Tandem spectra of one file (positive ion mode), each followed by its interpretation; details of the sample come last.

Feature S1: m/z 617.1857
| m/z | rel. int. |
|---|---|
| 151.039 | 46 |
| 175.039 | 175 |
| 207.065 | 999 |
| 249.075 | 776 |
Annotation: Likely formula C30H32O14 ([M+H]+, ion C30H33O14+). Class: Cinnamic acids and derivatives. Estimated probability 0.93. Elutes at 337 s.
Chance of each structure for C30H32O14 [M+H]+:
  COc1cc(-c2c(C)cc(O)cc2OC2OC(COC(=O)C=Cc3cc(OC)c(O)c(OC)c3)C(O)C(O)C2O)oc(=O)c1 (in silico), p=0.19
  none of these, p=0.81
Annotated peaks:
  m/z 249.075 C13H13O5+
  m/z 207.065 C11H11O4+
  m/z 175.039 C10H7O3+
  m/z 151.039 C8H7O3+

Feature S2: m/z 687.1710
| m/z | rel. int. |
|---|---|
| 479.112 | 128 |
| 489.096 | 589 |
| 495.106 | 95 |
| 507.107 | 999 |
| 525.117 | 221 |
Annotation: Likely formula C36H30O14 ([M+H]+, ion C36H31O14+). Class: Anthracenes. Estimated probability 0.96. Elutes at 355 s.
Annotated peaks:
  m/z 525.117 C30H21O9+
  m/z 507.107 C30H19O8+
  m/z 495.106 C29H19O8+
  m/z 489.096 C30H17O7+
  m/z 479.112 C29H19O7+

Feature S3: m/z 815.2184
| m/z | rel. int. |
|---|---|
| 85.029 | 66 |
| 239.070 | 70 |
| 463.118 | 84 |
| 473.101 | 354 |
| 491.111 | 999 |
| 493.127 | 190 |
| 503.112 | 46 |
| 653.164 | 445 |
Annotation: Ion formula C42H39O17+; adduct and structure open. This ion alone may not settle the call. Estimated probability 0.92. Elutes at 338 s.
Annotated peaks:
  m/z 653.164 C36H29O12+
  m/z 503.112 C31H19O7+
  m/z 493.127 C30H21O7+
  m/z 491.111 C30H19O7+
  m/z 473.101 C30H17O6+
  m/z 463.118 C29H19O6+
  m/z 239.070 C15H11O3+
  m/z 85.029 C4H5O2+

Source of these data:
Organism: Aloe camperi
Instrument: Orbitrap Fusion
Material: stem
Setting: botanical garden, adult live plants
Title: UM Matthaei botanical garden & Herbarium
Tags: Plant peptides
Accession: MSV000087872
